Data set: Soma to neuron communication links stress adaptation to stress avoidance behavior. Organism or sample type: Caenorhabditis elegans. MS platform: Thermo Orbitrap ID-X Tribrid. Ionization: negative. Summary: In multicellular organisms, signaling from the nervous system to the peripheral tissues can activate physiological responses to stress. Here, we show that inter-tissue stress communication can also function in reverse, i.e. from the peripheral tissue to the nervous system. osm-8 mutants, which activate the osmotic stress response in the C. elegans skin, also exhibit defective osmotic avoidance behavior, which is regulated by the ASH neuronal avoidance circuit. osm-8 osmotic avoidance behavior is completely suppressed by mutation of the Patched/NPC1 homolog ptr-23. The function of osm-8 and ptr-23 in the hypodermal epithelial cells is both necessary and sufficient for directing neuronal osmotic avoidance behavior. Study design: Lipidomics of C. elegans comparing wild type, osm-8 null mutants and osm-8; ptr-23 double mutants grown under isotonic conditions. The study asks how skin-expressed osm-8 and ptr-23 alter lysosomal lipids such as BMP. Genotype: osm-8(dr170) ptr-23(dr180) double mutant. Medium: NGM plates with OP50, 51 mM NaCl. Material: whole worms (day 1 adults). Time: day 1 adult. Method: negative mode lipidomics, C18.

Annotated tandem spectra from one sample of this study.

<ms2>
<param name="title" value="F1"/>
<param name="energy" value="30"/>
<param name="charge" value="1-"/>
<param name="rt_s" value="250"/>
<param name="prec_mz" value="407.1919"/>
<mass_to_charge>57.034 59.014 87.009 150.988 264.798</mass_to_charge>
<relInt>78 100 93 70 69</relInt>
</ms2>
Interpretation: Composition C18H31O10-; not identified further. (p = 0.94).
Peak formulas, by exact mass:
150.988 = C3H3O7-
87.009 = C3H3O3-
59.014 = C2H3O2-
57.034 = C3H5O-

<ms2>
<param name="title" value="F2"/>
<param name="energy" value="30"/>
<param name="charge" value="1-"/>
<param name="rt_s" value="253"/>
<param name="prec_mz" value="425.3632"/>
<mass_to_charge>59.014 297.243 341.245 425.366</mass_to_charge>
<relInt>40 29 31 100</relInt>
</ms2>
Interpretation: Composition C26H49O4-; not identified further. (p = 0.93).
Peak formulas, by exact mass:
425.366 = C26H49O4- (precursor)
297.243 = C18H33O3-
59.014 = C2H3O2-

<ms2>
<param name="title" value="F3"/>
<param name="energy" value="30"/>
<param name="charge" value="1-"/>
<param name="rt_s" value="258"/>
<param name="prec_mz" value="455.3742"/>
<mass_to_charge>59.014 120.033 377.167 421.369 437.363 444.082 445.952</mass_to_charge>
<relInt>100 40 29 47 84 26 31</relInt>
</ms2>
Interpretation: Composition C27H51O5-; not identified further. (p = 0.91).
Peak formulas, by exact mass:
437.363 = C27H49O4-
59.014 = C2H3O2-

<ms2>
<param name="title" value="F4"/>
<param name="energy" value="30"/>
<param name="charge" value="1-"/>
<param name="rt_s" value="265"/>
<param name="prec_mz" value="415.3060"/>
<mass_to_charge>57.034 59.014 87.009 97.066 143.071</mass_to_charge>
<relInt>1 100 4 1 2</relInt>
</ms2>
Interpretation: Composition C23H43O6-; not identified further. (p = 0.98).
Peak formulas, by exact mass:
59.014 = C2H3O2-

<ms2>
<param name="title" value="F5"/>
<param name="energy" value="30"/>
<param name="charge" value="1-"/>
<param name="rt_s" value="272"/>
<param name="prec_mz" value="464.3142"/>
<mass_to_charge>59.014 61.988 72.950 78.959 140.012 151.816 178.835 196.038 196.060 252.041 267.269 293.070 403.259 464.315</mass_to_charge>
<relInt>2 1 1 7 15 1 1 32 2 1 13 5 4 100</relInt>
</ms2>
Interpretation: Composition C23H47NO6P-; not identified further. (p = 1.00).
Peak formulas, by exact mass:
464.315 = C23H47NO6P- (precursor)
267.269 = C18H35O-
196.038 = C5H11NO5P-
140.012 = C2H7NO4P-
78.959 = O3P-
59.014 = C2H3O2-

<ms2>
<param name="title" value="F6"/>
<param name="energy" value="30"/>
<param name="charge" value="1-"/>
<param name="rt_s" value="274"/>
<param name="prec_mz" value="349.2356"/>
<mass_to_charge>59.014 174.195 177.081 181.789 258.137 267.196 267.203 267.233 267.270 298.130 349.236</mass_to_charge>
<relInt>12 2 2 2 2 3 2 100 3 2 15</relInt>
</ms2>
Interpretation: Composition C19H34NaO4-; not identified further. This ion alone may not settle the call. (p = 0.93).
Peak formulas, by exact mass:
349.236 = C19H34NaO4- (precursor)
267.233 = C17H31O2-
59.014 = C2H3O2-

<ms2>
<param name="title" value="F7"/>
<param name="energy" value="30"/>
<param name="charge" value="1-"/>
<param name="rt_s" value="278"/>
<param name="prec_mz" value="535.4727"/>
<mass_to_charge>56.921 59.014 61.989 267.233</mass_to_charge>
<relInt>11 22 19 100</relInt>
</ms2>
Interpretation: Composition C34H63O4-; not identified further. Class: Fatty Acyls. (p = 0.98).
Peak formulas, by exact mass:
267.233 = C17H31O2-
59.014 = C2H3O2-

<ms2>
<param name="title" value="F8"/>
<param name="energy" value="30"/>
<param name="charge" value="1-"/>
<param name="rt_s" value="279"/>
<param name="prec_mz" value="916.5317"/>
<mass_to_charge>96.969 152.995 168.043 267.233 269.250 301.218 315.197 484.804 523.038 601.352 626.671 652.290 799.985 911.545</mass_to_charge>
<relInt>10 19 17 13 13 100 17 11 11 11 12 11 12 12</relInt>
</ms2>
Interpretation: Composition C48H80NNaO12P-; not identified further. This ion alone may not settle the call. (p = 0.94).
Peak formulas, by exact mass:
652.290 = C32H47NO11P-
315.197 = C20H27O3-
301.218 = C20H29O2-
267.233 = C17H31O2-
96.969 = H2O4P-

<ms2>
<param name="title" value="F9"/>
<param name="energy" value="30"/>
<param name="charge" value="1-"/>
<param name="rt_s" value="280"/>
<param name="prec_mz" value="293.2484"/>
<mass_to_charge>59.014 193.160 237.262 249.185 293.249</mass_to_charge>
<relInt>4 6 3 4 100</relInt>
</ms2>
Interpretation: Composition C19H33O2-; not identified further. (p = 0.97).
Peak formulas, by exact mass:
293.249 = C19H33O2- (precursor)
249.185 = C16H25O2-
193.160 = C13H21O-
59.014 = C2H3O2-

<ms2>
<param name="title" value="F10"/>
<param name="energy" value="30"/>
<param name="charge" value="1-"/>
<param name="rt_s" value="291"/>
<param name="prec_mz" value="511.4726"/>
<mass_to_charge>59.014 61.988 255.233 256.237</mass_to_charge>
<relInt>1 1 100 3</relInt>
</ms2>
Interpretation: Composition C32H63O4-; not identified further. (p = 0.99).
Peak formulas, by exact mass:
255.233 = C16H31O2-

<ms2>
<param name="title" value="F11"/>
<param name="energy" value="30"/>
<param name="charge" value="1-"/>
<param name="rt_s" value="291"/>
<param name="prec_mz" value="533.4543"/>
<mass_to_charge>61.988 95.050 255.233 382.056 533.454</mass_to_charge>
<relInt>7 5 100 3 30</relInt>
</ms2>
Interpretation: Composition C32H62NaO4-; not identified further. This ion alone may not settle the call. (p = 0.97).
Peak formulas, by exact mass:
533.454 = C32H62NaO4- (precursor)
255.233 = C16H31O2-
95.050 = C6H7O-

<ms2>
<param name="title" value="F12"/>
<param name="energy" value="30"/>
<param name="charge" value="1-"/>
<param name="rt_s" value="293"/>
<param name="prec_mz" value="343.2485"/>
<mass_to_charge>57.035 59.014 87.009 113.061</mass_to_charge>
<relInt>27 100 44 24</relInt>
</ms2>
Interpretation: Composition C19H35O5-; not identified further. (p = 0.99).
Peak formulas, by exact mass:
113.061 = C6H9O2-
87.009 = C3H3O3-
59.014 = C2H3O2-
57.035 = C3H5O-
